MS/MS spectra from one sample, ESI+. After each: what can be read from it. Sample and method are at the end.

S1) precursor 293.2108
- 55.0546	7 = C4H7+
- 67.0545	10 = C5H7+
- 69.0700	4 = C5H9+
- 71.0859	16 = C5H11+
- 79.0544	4 = C6H7+
- 81.0337	8 = C5H5O+
- 81.0700	9 = C6H9+
- 83.0856	4 = C6H11+
- 91.0542	7 = C7H7+
- 93.0698	9 = C7H9+
- 95.0492	15 = C6H7O+
- 95.0857	13 = C7H11+
- 99.0805	14 = C6H11O+
- 107.0855	5 = C8H11+
- 109.0648	5 = C7H9O+
- 109.1011	4 = C8H13+
- 119.0853	5 = C9H11+
- 121.1010	6 = C9H13+
- 133.1014	9 = C10H13+
- 137.0962	5 = C9H13O+
- 141.0908	5 = C8H13O2+
- 149.0963	6 = C10H13O+
- 151.1119	96 = C10H15O+
- 159.1169	6 = C12H15+
- 165.1275	6 = C11H17O+
- 177.1277	11 = C12H17O+
- 275.2003	10 = C18H27O2+
- 293.2109	100 = C18H29O3+ precursor
-> Ion formula C18H29O3+; adduct and structure open. It comes off at 344 s.

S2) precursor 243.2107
- 55.0546	2 = C4H7+
- 67.0545	8 = C5H7+
- 75.8754	1
- 79.0543	2 = C6H7+
- 81.0700	10 = C6H9+
- 91.0542	7 = C7H7+
- 93.0699	4 = C7H9+
- 95.0857	5 = C7H11+
- 105.0700	7 = C8H9+
- 107.0860	3 = C8H11+
- 109.1013	8 = C8H13+
- 117.0699	6 = C9H9+
- 119.0856	9 = C9H11+
- 121.1011	6 = C9H13+
- 123.1174	2 = C9H15+
- 131.0853	17 = C10H11+
- 133.1013	9 = C10H13+
- 135.1166	3 = C10H15+
- 145.1013	16 = C11H13+
- 147.1167	12 = C11H15+
- 159.1170	17 = C12H15+
- 161.1330	12 = C12H17+
- 163.1485	2 = C12H19+
- 173.1326	19 = C13H17+
- 187.1485	15 = C14H19+
- 201.1637	6 = C15H21+
- 215.1796	2 = C16H23+
- 243.2109	100 = C18H27+ precursor
-> Ion formula C18H27+; adduct and structure open. It comes off at 345 s.
Structure candidates for C18H28O [M+H-H2O]+, most likely first: CCC=CCC=CCC=CC=CC(O)CC=CCC (in silico), p=4%; CCC=CCC=CC=CC(O)CC=CCC=CCC (in silico), p=3%; CCC=CCC=CCC=CCC=CC=CC(O)CC (in silico), p=3%; none of these, p=90%

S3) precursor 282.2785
- 55.0545	6 = C4H7+
- 57.0705	5 = C4H9+
- 60.0450	6 = C2H6NO+
- 67.0546	19 = C5H7+
- 69.0703	11 = C5H9+
- 72.9041	4
- 79.0543	5 = C6H7+
- 81.0701	31 = C6H9+
- 83.0858	12 = C6H11+
- 87.0803	4 = C5H11O+
- 93.0700	28 = C7H9+
- 95.0857	24 = C7H11+
- 97.1014	8 = C7H13+
- 104.8876	5
- 107.0857	6 = C8H11+
- 109.1017	7 = C8H13+
- 134.1713	6
- 135.1168	5 = C10H15+
- 173.1331	5
- 240.2687	8 = C16H34N+
- 252.2699	7
- 282.2792	100 = C18H36NO+ precursor
-> Ion formula C18H36NO+; adduct and structure open. It comes off at 346 s.

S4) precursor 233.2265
- 55.9741	6
- 67.0545	69 = C5H7+
- 69.0702	8 = C5H9+
- 79.0544	15 = C6H7+
- 81.0701	95 = C6H9+
- 84.9597	12
- 93.0700	37 = C7H9+
- 95.0857	100 = C7H11+
- 97.1013	7 = C7H13+
- 107.0857	26 = C8H11+
- 109.1014	34 = C8H13+
- 121.1011	62 = C9H13+
- 123.1170	10 = C9H15+
- 131.0861	6
- 135.1167	59 = C10H15+
- 137.1324	8 = C10H17+
- 149.1327	33 = C11H17+
- 151.1493	7 = C11H19+
- 173.1329	9
- 185.8877	9
- 215.1796	8
- 231.2112	7
- 233.2262	94 = C17H29+ precursor
-> Ion formula C17H29+; adduct and structure open. It comes off at 347 s.

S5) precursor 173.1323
- 56.9652	5
- 57.0340	1
- 57.0701	2
- 67.0547	3
- 72.0448	2
- 79.0547	4 = C6H7+
- 81.0701	6 = C6H9+
- 89.0710	2
- 91.0541	8 = C7H7+
- 93.0699	1
- 95.0855	3
- 99.0803	1
- 105.0702	8 = C8H9+
- 109.1014	2
- 116.9713	2
- 116.9859	1
- 117.0699	11 = C9H9+
- 119.0855	3
- 122.0192	2
- 131.0856	73 = C10H11+
- 131.9297	1
- 132.0809	8
- 132.0900	2
- 145.1012	12 = C11H13+
- 149.0117	6
- 149.9402	5
- 150.0149	5
- 173.1326	100 = C13H17+ precursor
-> Ion formula C13H17+; adduct and structure open. It comes off at 349 s.
Structure candidates for C13H18O [M+H-H2O]+, most likely first: 10-tetracyclo[6.4.0.04,12.05,9]dodec-10-enylmethanol, OCC1=CC2C3CCC2C2CCC3C12, p=5%; 2,3,4,5,6,7,8,9-octahydro-1H-fluoren-9-ol, OC1C2=C(CCCC2)C2=C1CCCC2, p=5%; none of these, p=90%

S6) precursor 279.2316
- 55.0547	7 = C4H7+
- 57.0703	7 = C4H9+
- 67.0546	77 = C5H7+
- 69.0703	11 = C5H9+
- 79.0546	9 = C6H7+
- 81.0701	100 = C6H9+
- 83.0857	10 = C6H11+
- 93.0700	14 = C7H9+
- 95.0856	90 = C7H11+
- 107.0855	12 = C8H11+
- 109.1014	55 = C8H13+
- 121.1012	13 = C9H13+
- 123.1169	29 = C9H15+
- 131.0857	7 = C10H11+
- 133.1016	7 = C10H13+
- 135.1167	12 = C10H15+
- 137.1327	14 = C10H17+
- 145.1016	6 = C11H13+
- 149.1329	7 = C11H17+
- 151.1486	8 = C11H19+
- 159.1168	6
- 163.1119	6 = C11H15O+
- 173.1328	10
- 187.1483	7
- 209.1538	6 = C13H21O2+
- 243.2108	5 = C18H27+
- 261.2217	8 = C18H29O+
- 279.2316	39 = C18H31O2+ precursor
-> Ion formula C18H31O2+; adduct and structure open. Class: Fatty Acyls. It comes off at 349 s.

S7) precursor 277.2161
- 55.0547	7 = C4H7+
- 57.0703	6 = C4H9+
- 67.0545	20 = C5H7+
- 79.0545	17 = C6H7+
- 81.0699	29 = C6H9+
- 83.0858	6 = C6H11+
- 91.0543	8 = C7H7+
- 93.0698	43 = C7H9+
- 95.0857	19 = C7H11+
- 105.0697	7 = C8H9+
- 107.0858	40 = C8H11+
- 109.0648	5 = C7H9O+
- 109.1015	14 = C8H13+
- 119.0855	15 = C9H11+
- 121.1012	35 = C9H13+
- 123.1169	5 = C9H15+
- 133.1016	9 = C10H13+
- 135.1174	29 = C10H15+
- 137.0960	6 = C9H13O+
- 145.1017	5 = C11H13+
- 147.1170	9 = C11H15+
- 149.1329	24 = C11H17+
- 161.1327	7 = C12H17+
- 163.1121	5 = C11H15O+
- 163.1481	5 = C12H19+
- 177.1271	5 = C12H17O+
- 259.2054	13 = C18H27O+
- 277.2159	100 = C18H29O2+ precursor
-> Ion formula C18H29O2+; adduct and structure open. It comes off at 350 s.

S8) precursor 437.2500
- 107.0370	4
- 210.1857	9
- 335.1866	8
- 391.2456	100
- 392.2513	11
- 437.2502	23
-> No annotation. It comes off at 350 s.

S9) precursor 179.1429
- 55.0547	11 = C4H7+
- 58.0655	6
- 67.0546	39 = C5H7+
- 69.0701	9 = C5H9+
- 79.0545	29 = C6H7+
- 81.0335	14 = C5H5O+
- 81.0701	59 = C6H9+
- 83.0492	22 = C5H7O+
- 83.0858	13 = C6H11+
- 91.0543	30 = C7H7+
- 93.0700	22 = C7H9+
- 95.0491	6 = C6H7O+
- 95.0855	50 = C7H11+
- 97.0649	23 = C6H9O+
- 102.9481	4
- 105.0698	22 = C8H9+
- 107.0857	8 = C8H11+
- 109.1013	11 = C8H13+
- 111.0805	7 = C7H11O+
- 119.0493	15
- 119.0856	26 = C9H11+
- 121.1012	7 = C9H13+
- 133.1013	27 = C10H13+
- 135.1169	8 = C10H15+
- 155.9751	16
- 156.9696	10
- 161.1326	25 = C12H17+
- 179.1430	100 = C12H19O+ precursor
-> Ion formula C12H19O+; adduct and structure open. It comes off at 352 s.

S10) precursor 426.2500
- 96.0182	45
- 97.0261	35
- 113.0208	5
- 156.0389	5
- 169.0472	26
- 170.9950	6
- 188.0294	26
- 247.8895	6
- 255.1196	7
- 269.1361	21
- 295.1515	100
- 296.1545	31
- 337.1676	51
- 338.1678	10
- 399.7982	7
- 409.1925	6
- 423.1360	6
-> No annotation. It comes off at 354 s.

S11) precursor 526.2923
- 57.0339	4 = C3H5O+
- 67.0546	33 = C5H7+
- 69.0701	3
- 79.0544	26 = C6H7+
- 81.0700	24 = C6H9+
- 91.0543	28 = C7H7+
- 93.0699	26 = C7H9+
- 95.0855	18 = C7H11+
- 105.0699	17 = C8H9+
- 107.0853	13 = C8H11+
- 109.1017	3
- 117.0700	8 = C9H9+
- 119.0854	15 = C9H11+
- 121.1013	9 = C9H13+
- 129.0701	3
- 131.0853	13 = C10H11+
- 133.1012	4 = C10H13+
- 135.0805	2
- 140.0679	2
- 143.0855	4 = C11H11+
- 145.1012	8 = C11H13+
- 147.1170	8 = C11H15+
- 157.1009	3
- 159.1170	3
- 161.1327	2
- 171.1173	3
- 385.2740	100 = C25H37O3+
- 386.2767	13
-> [M+H]+ of LPE 22:6, C27H44NO7P (rule-based lipid annotation). Double-bond position and branching are not determined. It comes off at 354 s.

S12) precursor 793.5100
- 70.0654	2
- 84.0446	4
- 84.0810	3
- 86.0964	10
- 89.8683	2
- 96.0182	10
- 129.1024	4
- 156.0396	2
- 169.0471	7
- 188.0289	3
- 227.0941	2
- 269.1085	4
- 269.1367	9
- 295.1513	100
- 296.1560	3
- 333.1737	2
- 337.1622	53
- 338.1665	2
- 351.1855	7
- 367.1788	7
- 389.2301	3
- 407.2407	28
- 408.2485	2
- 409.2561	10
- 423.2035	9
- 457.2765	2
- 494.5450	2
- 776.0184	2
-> Unknown. It comes off at 354 s.

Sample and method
Source: Mus musculus
Acquired on: Q Exactive
Preparation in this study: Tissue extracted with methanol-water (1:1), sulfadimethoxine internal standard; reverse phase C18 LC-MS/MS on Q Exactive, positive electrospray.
Extract: methanol-water (1:1)
Material: gallbladder
Method: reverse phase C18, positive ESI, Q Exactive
Data set: ABX 3D Mouse Plates 1-16
Repository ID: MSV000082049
